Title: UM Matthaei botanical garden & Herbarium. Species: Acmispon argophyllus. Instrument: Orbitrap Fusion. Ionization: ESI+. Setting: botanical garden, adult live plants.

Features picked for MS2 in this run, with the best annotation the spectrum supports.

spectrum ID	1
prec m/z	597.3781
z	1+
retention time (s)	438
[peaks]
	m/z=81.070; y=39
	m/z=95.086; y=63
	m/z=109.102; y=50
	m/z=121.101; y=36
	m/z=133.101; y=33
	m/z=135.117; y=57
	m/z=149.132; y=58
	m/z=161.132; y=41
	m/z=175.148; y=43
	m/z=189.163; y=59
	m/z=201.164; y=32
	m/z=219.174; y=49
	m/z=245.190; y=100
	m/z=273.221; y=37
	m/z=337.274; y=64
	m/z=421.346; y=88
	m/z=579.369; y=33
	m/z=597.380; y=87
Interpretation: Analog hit: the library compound | CC(=O)OCC1(C)C(OC(C)=O)CCC2(C)CC3CCC4C(=CC(=O)C5C(C)(C)C(OC(C)=O)CCC45C)CC3(C)CC21 | [M+H]+ | delta -2.0157 | -H2. That gives C36H52O7 ([M+H]+). The scaffold is a hypothesis.
Assigned peaks: m/z 81.070 C6H9+; m/z 95.086 C7H11+; m/z 109.102 C8H13+; m/z 121.101 C9H13+; m/z 133.101 C10H13+; m/z 135.117 C10H15+; m/z 161.132 C12H17+; m/z 175.148 C13H19+; m/z 189.163 C14H21+; m/z 201.164 C15H21+; m/z 219.174 C15H23O+; m/z 245.190 C17H25O+; m/z 421.346 C30H45O+; m/z 579.369 C36H51O6+; m/z 597.380 C36H53O7+ (precursor)

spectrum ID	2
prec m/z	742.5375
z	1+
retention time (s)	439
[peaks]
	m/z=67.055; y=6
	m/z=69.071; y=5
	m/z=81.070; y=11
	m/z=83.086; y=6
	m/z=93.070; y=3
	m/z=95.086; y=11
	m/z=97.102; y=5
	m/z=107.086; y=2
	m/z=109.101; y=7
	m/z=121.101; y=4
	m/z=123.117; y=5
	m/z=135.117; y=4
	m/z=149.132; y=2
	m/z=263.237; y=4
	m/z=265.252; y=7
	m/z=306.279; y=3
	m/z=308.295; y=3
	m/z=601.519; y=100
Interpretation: Level 3: PE 36:3 | C41H76NO8P | [M+H]+. Only the total of carbons and double bonds is known.
Assigned peaks: m/z 67.055 C5H7+; m/z 69.071 C5H9+; m/z 81.070 C6H9+; m/z 83.086 C6H11+; m/z 95.086 C7H11+; m/z 97.102 C7H13+; m/z 109.101 C8H13+; m/z 121.101 C9H13+; m/z 123.117 C9H15+; m/z 135.117 C10H15+; m/z 263.237 C18H31O+; m/z 265.252 C18H33O+; m/z 601.519 C39H69O4+

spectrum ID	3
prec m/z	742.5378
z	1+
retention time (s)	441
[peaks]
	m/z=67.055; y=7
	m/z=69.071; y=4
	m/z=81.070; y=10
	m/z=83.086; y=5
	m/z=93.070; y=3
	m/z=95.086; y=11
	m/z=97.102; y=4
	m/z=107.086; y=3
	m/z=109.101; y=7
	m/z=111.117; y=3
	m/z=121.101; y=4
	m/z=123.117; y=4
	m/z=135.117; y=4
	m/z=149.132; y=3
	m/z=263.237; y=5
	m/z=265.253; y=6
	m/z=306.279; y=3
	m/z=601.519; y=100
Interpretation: Lipid: PE 36:3 (C41H76NO8P, [M+H]+).
Assigned peaks: m/z 67.055 C5H7+; m/z 69.071 C5H9+; m/z 81.070 C6H9+; m/z 83.086 C6H11+; m/z 95.086 C7H11+; m/z 97.102 C7H13+; m/z 109.101 C8H13+; m/z 121.101 C9H13+; m/z 123.117 C9H15+; m/z 135.117 C10H15+; m/z 263.237 C18H31O+; m/z 265.253 C18H33O+; m/z 601.519 C39H69O4+

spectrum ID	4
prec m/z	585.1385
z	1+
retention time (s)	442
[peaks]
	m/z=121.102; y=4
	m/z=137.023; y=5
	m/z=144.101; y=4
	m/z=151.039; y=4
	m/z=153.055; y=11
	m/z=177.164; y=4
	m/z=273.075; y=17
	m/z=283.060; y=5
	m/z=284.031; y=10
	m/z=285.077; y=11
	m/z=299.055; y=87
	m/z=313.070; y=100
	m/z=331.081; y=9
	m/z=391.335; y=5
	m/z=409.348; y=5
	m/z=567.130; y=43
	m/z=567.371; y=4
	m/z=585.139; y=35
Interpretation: Ion formula probably C32H25O11+.
Assigned peaks: m/z 137.023 C7H5O3+; m/z 151.039 C8H7O3+; m/z 153.055 C8H9O3+; m/z 273.075 C15H13O5+; m/z 283.060 C16H11O5+; m/z 284.031 C15H8O6+•; m/z 285.077 C16H13O5+; m/z 299.055 C16H11O6+; m/z 313.070 C17H13O6+; m/z 331.081 C17H15O7+; m/z 567.130 C32H23O10+; m/z 585.139 C32H25O11+ (precursor)

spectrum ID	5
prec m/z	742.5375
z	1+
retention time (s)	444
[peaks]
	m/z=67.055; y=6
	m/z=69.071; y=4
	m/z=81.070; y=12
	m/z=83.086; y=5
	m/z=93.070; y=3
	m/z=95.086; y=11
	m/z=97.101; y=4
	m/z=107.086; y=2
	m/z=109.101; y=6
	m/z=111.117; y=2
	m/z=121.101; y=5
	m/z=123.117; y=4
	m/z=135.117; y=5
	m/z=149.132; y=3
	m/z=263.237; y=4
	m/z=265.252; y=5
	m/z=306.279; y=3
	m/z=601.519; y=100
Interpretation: [M+H]+ of PE 36:3, C41H76NO8P (rule-based lipid annotation). Only the total of carbons and double bonds is known.
Assigned peaks: m/z 67.055 C5H7+; m/z 69.071 C5H9+; m/z 81.070 C6H9+; m/z 83.086 C6H11+; m/z 95.086 C7H11+; m/z 97.101 C7H13+; m/z 109.101 C8H13+; m/z 121.101 C9H13+; m/z 123.117 C9H15+; m/z 135.117 C10H15+; m/z 263.237 C18H31O+; m/z 265.252 C18H33O+; m/z 601.519 C39H69O4+

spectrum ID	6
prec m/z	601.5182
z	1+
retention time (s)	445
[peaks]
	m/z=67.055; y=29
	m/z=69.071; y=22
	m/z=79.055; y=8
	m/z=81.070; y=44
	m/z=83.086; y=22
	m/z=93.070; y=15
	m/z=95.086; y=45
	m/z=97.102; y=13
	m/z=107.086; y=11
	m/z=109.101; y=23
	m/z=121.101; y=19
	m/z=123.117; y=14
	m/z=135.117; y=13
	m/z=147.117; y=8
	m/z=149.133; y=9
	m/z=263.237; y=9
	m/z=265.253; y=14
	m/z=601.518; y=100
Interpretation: Ion formula C39H69O4+; adduct and structure open. Likely class: Glycerolipids.
Assigned peaks: m/z 67.055 C5H7+; m/z 69.071 C5H9+; m/z 79.055 C6H7+; m/z 81.070 C6H9+; m/z 83.086 C6H11+; m/z 93.070 C7H9+; m/z 95.086 C7H11+; m/z 97.102 C7H13+; m/z 107.086 C8H11+; m/z 109.101 C8H13+; m/z 121.101 C9H13+; m/z 123.117 C9H15+; m/z 135.117 C10H15+; m/z 147.117 C11H15+; m/z 263.237 C18H31O+; m/z 265.253 C18H33O+; m/z 601.518 C39H69O4+ (precursor)

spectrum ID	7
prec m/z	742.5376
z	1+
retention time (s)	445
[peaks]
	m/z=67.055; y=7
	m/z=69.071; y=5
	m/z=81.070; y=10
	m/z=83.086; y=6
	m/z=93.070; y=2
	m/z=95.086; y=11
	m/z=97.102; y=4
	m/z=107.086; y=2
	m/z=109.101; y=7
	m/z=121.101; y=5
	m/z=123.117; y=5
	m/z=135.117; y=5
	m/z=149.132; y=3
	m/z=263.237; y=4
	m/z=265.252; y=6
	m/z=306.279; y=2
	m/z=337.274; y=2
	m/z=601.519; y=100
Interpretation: PE 36:3, C41H76NO8P, [M+H]+; phosphatidylethanolamine by its class-specific fragments.
Assigned peaks: m/z 67.055 C5H7+; m/z 69.071 C5H9+; m/z 81.070 C6H9+; m/z 83.086 C6H11+; m/z 95.086 C7H11+; m/z 109.101 C8H13+; m/z 121.101 C9H13+; m/z 123.117 C9H15+; m/z 135.117 C10H15+; m/z 263.237 C18H31O+; m/z 265.252 C18H33O+; m/z 601.519 C39H69O4+

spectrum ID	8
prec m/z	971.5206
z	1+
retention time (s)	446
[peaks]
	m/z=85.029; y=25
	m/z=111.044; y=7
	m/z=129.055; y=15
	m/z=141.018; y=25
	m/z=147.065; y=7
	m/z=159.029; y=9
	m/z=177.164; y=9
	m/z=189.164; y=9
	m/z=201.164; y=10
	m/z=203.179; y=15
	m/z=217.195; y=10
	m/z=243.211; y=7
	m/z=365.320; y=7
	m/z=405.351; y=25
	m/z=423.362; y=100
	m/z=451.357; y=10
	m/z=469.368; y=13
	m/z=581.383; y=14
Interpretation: C49H79O19+; most likely C49H78O19 as [M+H]+. No structure assigned.
Assigned peaks: m/z 85.029 C4H5O2+; m/z 111.044 C6H7O2+; m/z 129.055 C6H9O3+; m/z 141.018 C6H5O4+; m/z 147.065 C6H11O4+; m/z 159.029 C6H7O5+; m/z 177.164 C13H21+; m/z 189.164 C14H21+; m/z 201.164 C15H21+; m/z 203.179 C15H23+; m/z 217.195 C16H25+; m/z 243.211 C18H27+; m/z 365.320 C27H41+; m/z 405.351 C30H45+; m/z 423.362 C30H47O+; m/z 451.357 C31H47O2+; m/z 469.368 C31H49O3+; m/z 581.383 C36H53O6+

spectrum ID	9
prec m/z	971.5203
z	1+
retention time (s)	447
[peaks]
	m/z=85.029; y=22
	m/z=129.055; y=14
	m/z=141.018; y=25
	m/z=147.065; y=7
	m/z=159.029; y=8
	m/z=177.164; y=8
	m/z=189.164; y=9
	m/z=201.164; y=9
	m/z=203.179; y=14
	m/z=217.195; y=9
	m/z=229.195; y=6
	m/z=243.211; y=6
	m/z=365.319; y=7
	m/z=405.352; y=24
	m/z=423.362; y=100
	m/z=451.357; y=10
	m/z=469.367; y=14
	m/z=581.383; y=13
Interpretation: C49H79O19+; most likely C49H78O19 as [M+H]+. No structure assigned.
Assigned peaks: m/z 85.029 C4H5O2+; m/z 129.055 C6H9O3+; m/z 141.018 C6H5O4+; m/z 147.065 C6H11O4+; m/z 159.029 C6H7O5+; m/z 177.164 C13H21+; m/z 189.164 C14H21+; m/z 201.164 C15H21+; m/z 203.179 C15H23+; m/z 217.195 C16H25+; m/z 229.195 C17H25+; m/z 243.211 C18H27+; m/z 365.319 C27H41+; m/z 405.352 C30H45+; m/z 423.362 C30H47O+; m/z 451.357 C31H47O2+; m/z 469.367 C31H49O3+; m/z 581.383 C36H53O6+

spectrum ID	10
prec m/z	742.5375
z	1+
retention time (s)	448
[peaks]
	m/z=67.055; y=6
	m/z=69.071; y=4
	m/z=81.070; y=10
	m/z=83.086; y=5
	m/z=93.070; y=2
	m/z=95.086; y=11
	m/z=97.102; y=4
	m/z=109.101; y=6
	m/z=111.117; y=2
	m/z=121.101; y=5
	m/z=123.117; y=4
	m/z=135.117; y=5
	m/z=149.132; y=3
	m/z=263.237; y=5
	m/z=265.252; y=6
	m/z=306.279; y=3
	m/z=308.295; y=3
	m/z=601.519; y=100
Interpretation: Fragments are those of a phosphatidylethanolamine. Mass fits PE 36:3, C41H76NO8P, as [M+H]+.
Assigned peaks: m/z 67.055 C5H7+; m/z 69.071 C5H9+; m/z 81.070 C6H9+; m/z 83.086 C6H11+; m/z 95.086 C7H11+; m/z 109.101 C8H13+; m/z 121.101 C9H13+; m/z 123.117 C9H15+; m/z 135.117 C10H15+; m/z 263.237 C18H31O+; m/z 265.252 C18H33O+; m/z 601.519 C39H69O4+

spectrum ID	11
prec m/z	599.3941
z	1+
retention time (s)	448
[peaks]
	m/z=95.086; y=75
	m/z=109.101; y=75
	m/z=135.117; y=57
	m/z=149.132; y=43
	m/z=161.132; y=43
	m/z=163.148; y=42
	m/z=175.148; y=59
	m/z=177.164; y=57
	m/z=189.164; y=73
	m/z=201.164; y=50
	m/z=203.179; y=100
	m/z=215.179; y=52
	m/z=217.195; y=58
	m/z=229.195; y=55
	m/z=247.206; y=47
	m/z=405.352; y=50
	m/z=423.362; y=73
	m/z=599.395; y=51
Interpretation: Ion formula C36H55O7+; adduct and structure open.
Assigned peaks: m/z 95.086 C7H11+; m/z 109.101 C8H13+; m/z 135.117 C10H15+; m/z 161.132 C12H17+; m/z 163.148 C12H19+; m/z 175.148 C13H19+; m/z 177.164 C13H21+; m/z 189.164 C14H21+; m/z 201.164 C15H21+; m/z 203.179 C15H23+; m/z 215.179 C16H23+; m/z 217.195 C16H25+; m/z 229.195 C17H25+; m/z 247.206 C17H27O+; m/z 405.352 C30H45+; m/z 423.362 C30H47O+; m/z 599.395 C36H55O7+ (precursor)

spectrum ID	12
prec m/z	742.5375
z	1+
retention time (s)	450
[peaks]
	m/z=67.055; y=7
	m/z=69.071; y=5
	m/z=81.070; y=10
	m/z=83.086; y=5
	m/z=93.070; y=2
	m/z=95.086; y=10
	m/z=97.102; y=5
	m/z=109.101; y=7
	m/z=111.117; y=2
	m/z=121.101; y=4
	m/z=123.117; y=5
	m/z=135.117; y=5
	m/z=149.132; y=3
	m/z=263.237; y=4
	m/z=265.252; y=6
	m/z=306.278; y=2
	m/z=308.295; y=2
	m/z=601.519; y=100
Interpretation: Fragments are those of a phosphatidylethanolamine. Mass fits PE 36:3, C41H76NO8P, as [M+H]+.
Assigned peaks: m/z 67.055 C5H7+; m/z 69.071 C5H9+; m/z 81.070 C6H9+; m/z 83.086 C6H11+; m/z 95.086 C7H11+; m/z 97.102 C7H13+; m/z 109.101 C8H13+; m/z 121.101 C9H13+; m/z 123.117 C9H15+; m/z 135.117 C10H15+; m/z 263.237 C18H31O+; m/z 265.252 C18H33O+; m/z 601.519 C39H69O4+

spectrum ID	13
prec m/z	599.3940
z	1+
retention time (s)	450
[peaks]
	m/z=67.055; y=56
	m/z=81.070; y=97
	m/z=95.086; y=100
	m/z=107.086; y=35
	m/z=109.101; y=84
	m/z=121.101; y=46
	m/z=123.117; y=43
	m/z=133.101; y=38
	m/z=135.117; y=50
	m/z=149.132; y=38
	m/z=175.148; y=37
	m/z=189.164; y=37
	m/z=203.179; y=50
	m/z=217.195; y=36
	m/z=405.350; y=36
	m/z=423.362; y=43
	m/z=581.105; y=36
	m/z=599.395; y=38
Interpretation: Ion formula C36H55O7+; adduct and structure open.
Assigned peaks: m/z 67.055 C5H7+; m/z 81.070 C6H9+; m/z 95.086 C7H11+; m/z 107.086 C8H11+; m/z 109.101 C8H13+; m/z 121.101 C9H13+; m/z 123.117 C9H15+; m/z 133.101 C10H13+; m/z 135.117 C10H15+; m/z 175.148 C13H19+; m/z 189.164 C14H21+; m/z 203.179 C15H23+; m/z 217.195 C16H25+; m/z 423.362 C30H47O+; m/z 599.395 C36H55O7+ (precursor)

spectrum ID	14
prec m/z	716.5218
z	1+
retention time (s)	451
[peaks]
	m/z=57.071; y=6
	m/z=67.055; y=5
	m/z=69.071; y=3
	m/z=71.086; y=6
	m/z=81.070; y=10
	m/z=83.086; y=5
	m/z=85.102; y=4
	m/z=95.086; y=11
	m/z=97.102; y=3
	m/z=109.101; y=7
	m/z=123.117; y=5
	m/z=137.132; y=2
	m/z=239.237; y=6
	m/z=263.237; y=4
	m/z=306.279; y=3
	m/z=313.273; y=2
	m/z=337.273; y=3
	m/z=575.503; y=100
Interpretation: phosphatidylethanolamine; PE 34:2; C39H74NO8P; [M+H]+. Only the total of carbons and double bonds is known.
Assigned peaks: m/z 57.071 C4H9+; m/z 67.055 C5H7+; m/z 71.086 C5H11+; m/z 81.070 C6H9+; m/z 83.086 C6H11+; m/z 95.086 C7H11+; m/z 109.101 C8H13+; m/z 123.117 C9H15+; m/z 239.237 C16H31O+; m/z 263.237 C18H31O+; m/z 575.503 C37H67O4+

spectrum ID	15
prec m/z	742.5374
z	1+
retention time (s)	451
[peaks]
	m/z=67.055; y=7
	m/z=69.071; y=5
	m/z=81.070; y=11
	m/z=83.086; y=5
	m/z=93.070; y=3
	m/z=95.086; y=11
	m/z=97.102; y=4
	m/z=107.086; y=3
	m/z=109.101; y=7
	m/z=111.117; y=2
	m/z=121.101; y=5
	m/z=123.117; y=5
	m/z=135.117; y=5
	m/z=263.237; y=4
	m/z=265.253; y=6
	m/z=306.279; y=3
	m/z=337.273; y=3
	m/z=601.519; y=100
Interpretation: [M+H]+ of PE 36:3, C41H76NO8P (rule-based lipid annotation).
Assigned peaks: m/z 67.055 C5H7+; m/z 69.071 C5H9+; m/z 81.070 C6H9+; m/z 83.086 C6H11+; m/z 95.086 C7H11+; m/z 97.102 C7H13+; m/z 109.101 C8H13+; m/z 121.101 C9H13+; m/z 123.117 C9H15+; m/z 135.117 C10H15+; m/z 263.237 C18H31O+; m/z 265.253 C18H33O+; m/z 601.519 C39H69O4+

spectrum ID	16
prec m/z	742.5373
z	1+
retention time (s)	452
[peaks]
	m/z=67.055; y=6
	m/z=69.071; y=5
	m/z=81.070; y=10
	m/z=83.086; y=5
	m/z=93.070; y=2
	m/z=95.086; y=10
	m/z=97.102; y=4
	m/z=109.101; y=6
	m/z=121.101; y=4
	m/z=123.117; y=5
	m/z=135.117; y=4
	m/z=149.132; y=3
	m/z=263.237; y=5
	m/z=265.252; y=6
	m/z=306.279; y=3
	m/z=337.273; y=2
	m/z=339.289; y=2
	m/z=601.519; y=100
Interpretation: Level 3: PE 36:3 | C41H76NO8P | [M+H]+.
Assigned peaks: m/z 67.055 C5H7+; m/z 69.071 C5H9+; m/z 81.070 C6H9+; m/z 83.086 C6H11+; m/z 95.086 C7H11+; m/z 97.102 C7H13+; m/z 109.101 C8H13+; m/z 121.101 C9H13+; m/z 123.117 C9H15+; m/z 263.237 C18H31O+; m/z 265.252 C18H33O+; m/z 601.519 C39H69O4+

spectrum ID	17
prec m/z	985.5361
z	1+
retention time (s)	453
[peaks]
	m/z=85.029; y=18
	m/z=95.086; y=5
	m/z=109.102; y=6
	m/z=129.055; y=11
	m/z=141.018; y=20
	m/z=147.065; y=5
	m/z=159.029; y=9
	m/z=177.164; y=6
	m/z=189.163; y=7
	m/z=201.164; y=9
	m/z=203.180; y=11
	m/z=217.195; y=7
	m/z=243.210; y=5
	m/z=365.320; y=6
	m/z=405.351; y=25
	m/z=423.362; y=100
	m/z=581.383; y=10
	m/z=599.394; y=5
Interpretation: C50H81O19+; most likely C50H80O19 as [M+H]+. No structure assigned. Likely class: Prenol lipids.
Assigned peaks: m/z 85.029 C4H5O2+; m/z 95.086 C7H11+; m/z 109.102 C8H13+; m/z 129.055 C6H9O3+; m/z 141.018 C6H5O4+; m/z 147.065 C6H11O4+; m/z 159.029 C6H7O5+; m/z 177.164 C13H21+; m/z 189.163 C14H21+; m/z 201.164 C15H21+; m/z 203.180 C15H23+; m/z 217.195 C16H25+; m/z 365.320 C27H41+; m/z 405.351 C30H45+; m/z 423.362 C30H47O+; m/z 581.383 C36H53O6+; m/z 599.394 C36H55O7+

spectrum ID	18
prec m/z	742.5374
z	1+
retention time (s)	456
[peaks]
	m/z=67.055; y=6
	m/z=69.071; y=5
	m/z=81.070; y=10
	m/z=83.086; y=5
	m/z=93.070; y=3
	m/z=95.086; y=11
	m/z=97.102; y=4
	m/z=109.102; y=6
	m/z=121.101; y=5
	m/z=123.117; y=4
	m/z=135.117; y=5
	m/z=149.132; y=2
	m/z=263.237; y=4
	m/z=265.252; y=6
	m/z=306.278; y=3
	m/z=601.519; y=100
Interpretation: PE 36:3, C41H76NO8P, [M+H]+; phosphatidylethanolamine by its class-specific fragments.
Assigned peaks: m/z 67.055 C5H7+; m/z 69.071 C5H9+; m/z 81.070 C6H9+; m/z 83.086 C6H11+; m/z 95.086 C7H11+; m/z 109.102 C8H13+; m/z 121.101 C9H13+; m/z 135.117 C10H15+; m/z 263.237 C18H31O+; m/z 265.252 C18H33O+; m/z 601.519 C39H69O4+

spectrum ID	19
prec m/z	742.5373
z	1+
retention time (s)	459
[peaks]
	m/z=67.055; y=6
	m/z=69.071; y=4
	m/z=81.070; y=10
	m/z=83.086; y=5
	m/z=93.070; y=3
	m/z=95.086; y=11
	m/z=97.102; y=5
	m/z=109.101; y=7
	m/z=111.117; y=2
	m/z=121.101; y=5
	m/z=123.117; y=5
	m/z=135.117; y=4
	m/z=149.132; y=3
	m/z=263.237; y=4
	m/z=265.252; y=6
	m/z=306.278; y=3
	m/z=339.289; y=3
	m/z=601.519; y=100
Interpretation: Fragments are those of a phosphatidylethanolamine. Mass fits PE 36:3, C41H76NO8P, as [M+H]+. Sum composition; the individual chains are not resolved.
Assigned peaks: m/z 67.055 C5H7+; m/z 69.071 C5H9+; m/z 81.070 C6H9+; m/z 83.086 C6H11+; m/z 95.086 C7H11+; m/z 97.102 C7H13+; m/z 109.101 C8H13+; m/z 121.101 C9H13+; m/z 123.117 C9H15+; m/z 135.117 C10H15+; m/z 263.237 C18H31O+; m/z 265.252 C18H33O+; m/z 601.519 C39H69O4+

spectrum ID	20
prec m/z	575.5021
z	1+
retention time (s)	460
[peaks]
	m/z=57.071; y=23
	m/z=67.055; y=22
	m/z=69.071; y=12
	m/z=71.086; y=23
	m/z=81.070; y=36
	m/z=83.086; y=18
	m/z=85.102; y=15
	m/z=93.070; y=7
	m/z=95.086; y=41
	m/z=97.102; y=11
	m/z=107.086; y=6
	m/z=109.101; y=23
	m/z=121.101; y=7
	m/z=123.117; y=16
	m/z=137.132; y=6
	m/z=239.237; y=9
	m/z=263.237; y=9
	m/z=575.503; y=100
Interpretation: Ion formula C37H67O4+; adduct and structure open. Likely class: Glycerolipids.
Assigned peaks: m/z 57.071 C4H9+; m/z 67.055 C5H7+; m/z 69.071 C5H9+; m/z 71.086 C5H11+; m/z 81.070 C6H9+; m/z 83.086 C6H11+; m/z 85.102 C6H13+; m/z 93.070 C7H9+; m/z 95.086 C7H11+; m/z 97.102 C7H13+; m/z 107.086 C8H11+; m/z 109.101 C8H13+; m/z 121.101 C9H13+; m/z 123.117 C9H15+; m/z 137.132 C10H17+; m/z 239.237 C16H31O+; m/z 263.237 C18H31O+; m/z 575.503 C37H67O4+ (precursor)
